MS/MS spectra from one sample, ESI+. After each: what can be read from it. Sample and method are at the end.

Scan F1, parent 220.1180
220.1186, 108 (C9H18NO5+ precursor)
207.1054, 54
205.1587, 217
202.1074, 205 (C9H16NO4+ (loss of H2O))
196.9326, 467
184.0970, 228 (C9H14NO3+ (loss of 2 H2O))
178.9219, 75
174.9856, 123
164.9749, 77
142.0865, 125 (C7H12NO2+ (loss of C2H6O3))
130.0009, 59
124.0758, 235 (C7H10NO+ (loss of C2H8O4))
116.0348, 76 (C4H6NO3+)
113.0600, 61 (C6H9O2+)
104.0599, 55
98.0243, 250 (C4H4NO2+)
96.0598, 51
95.0496, 64 (C6H7O+)
90.0556, 999 (C3H8NO2+)
85.0656, 132 (C5H9O+)
72.0452, 284 (C3H6NO+)
ID: C9H18NO5+; most likely C9H17NO5 as [M+H]+. No structure assigned. Estimated probability 0.97. Retention time: 1.8 min. Collision energy 30.
Possible structures for C9H17NO5 [M+H]+ (probability): pantothenic acid, CC(C)(CO)C(O)C(=O)NCCC(=O)O (0.12); other (0.88)

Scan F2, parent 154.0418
154.0419, 906 (C8H9ClN+ precursor)
131.9743, 63
119.0734, 999 (C8H9N+•)
118.0656, 757 (C8H8N+ (loss of HCl))
113.9641, 768
112.9670, 85
91.0549, 211 (C7H7+ (loss of CH2ClN))
72.9379, 933
71.9411, 180
ID: Ion formula C8H9ClN+; adduct and structure open. Possibly formed in the source. Estimated probability 0.98. Retention time: 2.0 min. Collision energy 30.

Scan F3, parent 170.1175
170.1178, 184 (C9H16NO2+ precursor)
164.9860, 118
152.1071, 157
146.9612, 76
142.1224, 133
135.0806, 335 (C9H11O+ (loss of H2O + NH3))
128.9509, 594
125.0963, 727 (C8H13O+ (loss of CH3NO))
124.1124, 376 (C8H14N+ (loss of CH2O2))
107.0860, 960 (C8H11+ (loss of CH5NO2))
100.1125, 263 (C6H14N+ (loss of C3H2O2))
100.0761, 67
97.1018, 888 (C7H13+ (loss of C2H3NO2))
93.0704, 274 (C7H9+ (loss of C2H7NO2))
88.9690, 169
88.9533, 74
86.0607, 158 (C4H8NO+ (loss of C5H8O))
83.0862, 999 (C6H11+ (loss of C3H5NO2))
81.0706, 219 (C6H9+ (loss of C3H7NO2))
79.0549, 856 (C6H7+ (loss of C3H9NO2))
72.9379, 160
69.0707, 168 (C5H9+)
69.0342, 135 (C4H5O+)
67.0550, 370 (C5H7+)
57.0707, 153
55.9352, 73
55.0551, 703 (C4H7+)
55.0187, 121 (C3H3O+)
ID: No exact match. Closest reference: Azelaic acid, O=C(O)CCCCCCCC(=O)O ([M+H-H2O]+ 171.1016), shifted by -0.9840 (+HN -O). That gives C9H16NO2+. The scaffold is a hypothesis. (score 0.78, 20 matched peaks). Retention time: 2.5 min. Collision energy 30.

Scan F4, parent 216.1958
216.1960, 93 (C12H26NO2+ precursor)
192.9773, 441
175.8738, 61
174.9674, 66
171.1382, 775 (C10H19O2+ (loss of C2H7N))
164.9918, 122
90.0921, 67 (C4H12NO+)
86.0319, 42
84.9602, 50
73.0849, 51
72.0816, 999 (C4H10N+)
57.0708, 849 (C4H9+)
ID: C12H26NO2+; most likely C12H25NO2 as [M+H]+. No structure assigned. Estimated probability 0.99. Retention time: 3.2 min. Collision energy 30.

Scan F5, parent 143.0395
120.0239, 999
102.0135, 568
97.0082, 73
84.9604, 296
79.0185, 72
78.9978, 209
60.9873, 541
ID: Unassigned. Retention time: 4.9 min. Collision energy 30.

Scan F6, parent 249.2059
165.0571, 41
84.9604, 89
59.0500, 999 (C3H7O+)
57.0708, 203 (C4H9+)
ID: Ion formula C13H29O4+; adduct and structure open. Estimated probability 0.98. Retention time: 5.7 min. Collision energy 30.

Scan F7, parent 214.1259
214.1256, 105 (C11H20NOS+ precursor)
165.1288, 58 (C11H17O+ (loss of H3NS))
165.0798, 86
131.9299, 136
102.0013, 999 (C3H4NOS+)
98.9189, 51
84.9605, 69
71.0863, 131 (C5H11+ (*CCCCC))
57.0708, 212 (C4H9+ (*CCCC))
ID: C11H19NOS, seen as [M+H]+; assigned to Octhilinone, CCCCCCCCn1sccc1=O. Estimated probability 0.94. Retention time: 6.3 min. Collision energy 30.
Possible structures for C11H19NOS [M+H]+ (probability): Octhilinone, CCCCCCCCn1sccc1=O (0.94); other (0.06)

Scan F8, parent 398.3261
398.3261, 184 (C23H44NO4+ precursor)
85.0291, 999 (C4H5O2+)
60.0816, 93 (C3H10N+)
ID: Ion formula C23H44NO4+; adduct and structure open. Likely class: Fatty Acyls. Estimated probability 1.00. Retention time: 6.4 min. Collision energy 30.

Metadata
Organism: Homo sapiens
MS platform: Thermo Q Exactive Orbitrap
Treatment: normoxia (control)
Time: 24 h
Method: positive mode, reversed phase
Material: cultured cells
Strain: T24 bladder cancer cell line
Sample metadata: sample source: T24 cells
Study: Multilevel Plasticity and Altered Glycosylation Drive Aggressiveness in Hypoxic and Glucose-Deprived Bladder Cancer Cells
